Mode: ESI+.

{"Id": 1, "Precursor": 411.3615, "ChargeState": "1+", "peaks": [[411.360, 100.0, "C29H47O+ precursor"], [203.179, 56.5, "C15H23+"], [95.085, 49.6, "C7H11+"], [109.100, 44.6, "C8H13+"], [189.162, 40.2], [161.133, 39.9, "C12H17+"], [135.117, 34.6, "C10H15+"], [121.101, 33.7, "C9H13+"], [119.086, 30.7, "C9H11+"], [393.351, 29.9, "C29H45+ (H2O lost)"], [149.133, 27.2, "C11H17+"], [191.180, 26.0, "C14H23+"], [107.086, 26.0, "C8H11+"], [217.195, 22.6, "C16H25+"], [133.102, 22.5], [81.070, 22.0, "C6H9+"], [193.159, 21.6, "C13H21O+"], [147.117, 20.3, "C11H15+"], [123.116, 19.3], [145.100, 19.1, "C11H13+"], [175.148, 18.6, "C13H19+"], [177.165, 18.1, "C13H21+"], [163.150, 18.0], [409.383, 17.1], [207.175, 16.8, "C14H23O+"], [93.069, 16.2, "C7H9+"], [105.070, 15.3, "C8H9+"], [283.244, 14.4], [245.227, 14.0, "C18H29+"], [159.114, 14.0], [187.147, 13.8, "C14H19+"], [257.228, 13.8], [301.250, 13.2], [243.212, 13.1], [201.165, 12.9], [173.133, 12.6]]}
Result: Ion formula C29H47O+; adduct and structure open. Likely class: Prenol lipids. RT 382 s.

{"Id": 2, "Precursor": 419.3520, "ChargeState": "1+", "peaks": [[137.060, 100.0, "C8H9O2+"], [177.092, 70.2, "C11H13O2+"], [191.107, 25.3, "C12H15O2+"], [158.117, 24.5], [419.351, 23.6, "C27H47O3+ precursor"], [400.335, 23.1, "C27H44O2+•"], [136.052, 14.9, "C8H8O2+•"], [163.074, 14.6], [401.340, 10.5], [138.068, 9.0], [402.329, 7.6], [149.097, 7.1], [109.100, 6.4, "C8H13+"], [117.071, 5.8], [153.055, 4.7, "C8H9O3+"], [164.079, 4.6], [159.120, 4.6], [151.074, 4.5], [161.129, 4.3], [166.088, 4.2], [311.290, 4.2], [192.112, 4.0], [140.109, 3.6], [109.067, 3.5], [267.270, 3.3], [159.083, 3.2], [121.064, 3.2], [81.069, 3.1], [128.059, 2.9], [309.272, 2.8], [397.197, 2.8], [175.071, 2.6], [279.092, 2.5], [181.102, 2.5], [209.134, 2.5], [105.045, 2.4]]}
Result: Ion C27H47O3+, likely [M+H]+ of C27H46O3; structure open. Likely class: Prenol lipids. RT 389 s.
Possible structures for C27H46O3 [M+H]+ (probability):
Cc1cc(O)cc2c1OC(C)(CCCC(C)CCCC(C)CCCC(C)CO)CC2: 49%
not listed: 51%

{"Id": 3, "Precursor": 239.2367, "ChargeState": "1+", "peaks": [[85.102, 100.0, "C6H13+"], [95.084, 68.3], [81.070, 60.8, "C6H9+"], [83.086, 33.4, "C6H11+"], [97.099, 15.9], [111.117, 15.3, "C8H15+"], [123.116, 14.0, "C9H15+"], [151.148, 13.6, "C11H19+ (C5H12O lost)"], [109.101, 12.7, "C8H13+"], [165.172, 10.1], [133.084, 9.9], [210.112, 8.2], [177.110, 7.5], [85.064, 7.1], [161.056, 6.5], [107.071, 5.0], [82.073, 4.7]]}
Result: Ion formula C16H31O+; adduct and structure open. RT 392 s.
Possible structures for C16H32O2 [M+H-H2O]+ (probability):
Palmitic acid, CCCCCCCCCCCCCCCC(=O)O: 35%
2,3-dimethyltetradecanoic acid, CCCCCCCCCCCC(C)C(C)C(=O)O: 6%
not listed: 59%

{"Id": 4, "Precursor": 371.3153, "ChargeState": "1+", "peaks": [[265.252, 100.0, "C18H33O+"], [247.243, 30.1], [89.060, 23.3], [266.255, 16.1], [283.262, 15.4, "C18H35O2+ (C4H8O2 lost)"], [135.116, 11.2, "C10H15+"], [83.086, 11.0, "C6H11+"], [97.101, 10.1, "C7H13+"], [121.101, 9.6, "C9H13+"], [81.070, 9.6, "C6H9+"], [149.132, 9.2, "C11H17+"], [153.127, 8.8, "C10H17O+"], [85.101, 8.7, "C6H13+"], [95.085, 8.7, "C7H11+"], [139.111, 7.6, "C9H15O+"], [163.148, 7.4, "C12H19+"], [335.294, 7.4], [109.101, 7.0, "C8H13+"], [111.116, 7.0, "C8H15+"], [167.143, 6.7, "C11H19O+"], [125.097, 6.6, "C8H13O+"], [181.158, 6.0, "C12H21O+"], [177.164, 5.5, "C13H21+"], [199.169, 5.0, "C12H23O2+"], [185.154, 5.0, "C11H21O2+"], [195.174, 5.0, "C13H23O+"], [97.064, 4.9, "C6H9O+"], [209.189, 4.9, "C14H25O+"], [107.085, 4.8, "C8H11+"], [248.245, 4.8], [213.184, 4.7, "C13H25O2+"], [123.117, 4.7, "C9H15+"], [157.122, 4.3, "C9H17O2+"], [143.106, 4.3, "C8H15O2+"], [129.090, 4.2], [191.179, 4.1, "C14H23+"]]}
Result: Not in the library, but it fragments like MG 18:1 offset by +14.0157 = +CH2. Formula C22H42O4, [M+H]+. Likely change: one more CH2 (methylated form or homolog). The formula is firmer than the structure. RT 393 s.

{"Id": 5, "Precursor": 417.3572, "ChargeState": "1+", "peaks": [[311.294, 100.0, "C20H39O2+"], [397.348, 20.5], [312.299, 11.2], [398.352, 9.5], [119.086, 9.1, "C9H11+"], [151.076, 6.2, "C9H11O2+"], [111.080, 3.8], [415.432, 3.8], [177.127, 3.6], [415.356, 3.3], [289.253, 3.1], [379.340, 2.9], [397.416, 2.8], [95.086, 2.8], [273.226, 2.7], [109.102, 2.6], [396.421, 2.5], [145.098, 2.4], [399.357, 2.3], [159.115, 2.2], [275.239, 2.1], [173.130, 1.9], [205.198, 1.9], [97.066, 1.8], [151.099, 1.8], [163.125, 1.8], [85.104, 1.7], [81.072, 1.7], [267.211, 1.7], [109.063, 1.5], [123.115, 1.5], [291.261, 1.5], [133.097, 1.4], [104.060, 1.4], [107.085, 1.4], [187.150, 1.4]]}
Result: Ion C24H49O5+, likely [M+H]+ of C24H48O5; structure open. RT 414 s.
Possible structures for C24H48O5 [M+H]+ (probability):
2-[2-(2-hydroxyethoxy)ethoxy]ethyl octadecanoate, CCCCCCCCCCCCCCCCCC(=O)OCCOCCOCCO: 49%
2-[2-(2-hydroxyethoxy)ethoxy]ethyl 16-methylheptadecanoate, CC(C)CCCCCCCCCCCCCCC(=O)OCCOCCOCCO: 20%
not listed: 31%

{"Id": 6, "Precursor": 401.3406, "ChargeState": "1+", "peaks": [[401.340, 100.0, "C27H45O2+ precursor"], [383.329, 51.3, "C27H43O+ (H2O lost)"], [175.112, 21.0, "C12H15O+"], [95.087, 16.7], [133.098, 13.6], [384.332, 11.7], [109.102, 11.4, "C8H13+"], [355.335, 11.3, "C26H43+ (CH2O2 lost)"], [215.143, 10.6, "C15H19O+"], [119.086, 9.7, "C9H11+"], [365.322, 9.5], [107.086, 8.8, "C8H11+"], [145.103, 8.6], [147.117, 8.2, "C11H15+"], [157.102, 8.1, "C12H13+"], [161.098, 7.9], [185.134, 7.9], [159.114, 7.1], [165.162, 7.1], [197.129, 7.1], [217.196, 7.0], [171.118, 7.0, "C13H15+"], [243.178, 6.8], [203.140, 6.8], [135.117, 6.2, "C10H15+"], [173.131, 6.1], [229.157, 5.7], [211.154, 5.5], [121.073, 5.1], [131.084, 5.1], [87.042, 5.1], [217.165, 4.9], [271.204, 4.9], [399.274, 4.9], [149.095, 4.8], [257.225, 4.8]]}
Result: Ion formula C27H45O2+; adduct and structure open. Likely class: Steroids and steroid derivatives. RT 415 s.
Possible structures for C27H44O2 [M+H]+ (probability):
7-Oxocholesterol, CC(C)CCCC(C)C1CCC2C3C(=O)C=C4CC(O)CCC4(C)C3CCC12C: 26%
alfacalcidol, C=C1C(=CC=C2CCCC3(C)C2CCC3C(C)CCCC(C)C)CC(O)CC1O: 18%
CC(C)CCCC(C)C1CCC2C3=C(C(=O)CC21C)C1(C)CCC(O)CC1CC3: 8%
CC(C)CCCC(C)C1CCC2C3C(=O)C=C4CCCC(O)C4(C)C3CCC12C: 4%
not listed: 44%

{"Id": 7, "Precursor": 577.4824, "ChargeState": "1+", "peaks": [[339.327, 100.0, "C22H43O2+"], [277.216, 80.8, "C18H29O2+"], [265.252, 70.1, "C18H33O+"], [295.228, 66.4], [189.112, 55.9, "C9H17O4+"], [557.453, 45.4], [559.473, 37.1, "C36H63O4+ (H2O lost)"], [558.461, 34.1], [123.117, 33.5, "C9H15+"], [95.086, 29.6, "C7H11+"], [195.138, 28.6, "C12H19O2+"], [184.075, 28.1], [107.084, 28.0], [279.232, 27.1, "C18H31O2+"], [81.070, 26.9, "C6H9+"], [177.126, 22.2], [541.461, 21.0, "C36H61O3+ (2 H2O lost)"], [135.118, 21.0], [340.329, 20.8], [161.130, 20.7], [575.457, 20.0], [151.112, 19.7, "C10H15O+"], [173.116, 19.6, "C9H17O3+"], [109.099, 17.2], [83.084, 16.9], [560.471, 16.2], [475.376, 16.1], [133.099, 15.8], [389.336, 15.1], [131.086, 15.0, "C10H11+"], [125.095, 14.4], [163.150, 13.0], [121.104, 12.8], [149.133, 12.7, "C11H17+"], [159.115, 12.4], [119.085, 12.3, "C9H11+"]]}
Result: Ion formula C36H65O5+; adduct and structure open. RT 429 s.

{"Id": 8, "Precursor": 309.2784, "ChargeState": "1+", "peaks": [[245.226, 100.0, "C18H29+ (C2H8O2 lost)"], [263.237, 94.3, "C18H31O+ (C2H6O lost)"], [95.085, 42.6, "C7H11+"], [81.070, 38.7, "C6H9+"], [109.102, 37.1, "C8H13+"], [97.101, 36.3, "C7H13+"], [83.086, 31.7, "C6H11+"], [264.242, 24.8], [133.101, 24.7, "C10H13+"], [161.133, 24.2, "C12H17+"], [147.116, 23.9, "C11H15+"], [179.180, 23.6, "C13H23+"], [246.229, 22.2], [111.117, 22.2, "C8H15+"], [149.132, 21.9, "C11H17+"], [309.280, 20.6, "C20H37O2+ precursor"], [121.102, 18.5, "C9H13+"], [123.118, 16.8], [151.111, 14.8, "C10H15O+"], [189.163, 14.7], [119.086, 14.5, "C9H11+"], [135.117, 14.3, "C10H15+"], [163.147, 14.1], [175.147, 14.0], [165.163, 13.7, "C12H21+"], [165.126, 12.2], [97.065, 11.4, "C6H9O+"], [167.142, 11.3], [125.133, 10.7, "C9H17+"], [193.157, 10.6], [137.131, 10.6], [91.054, 10.4, "C7H7+"], [137.097, 10.3, "C9H13O+"], [125.095, 10.2, "C8H13O+"], [93.069, 9.3, "C7H9+"], [179.142, 9.3]]}
Result: Ion C20H37O2+, likely [M+H]+ of C20H36O2; structure open. Likely class: Fatty Acyls. RT 453 s.

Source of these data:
Source: Homo sapiens
MS platform: maXis
Material: feces (swab extract)
Extract: 90% ethanol
Method: RP C18 LC-MS/MS positive, maXis qTOF
Dataset: AMG 500 antibiotics 09222016
MassIVE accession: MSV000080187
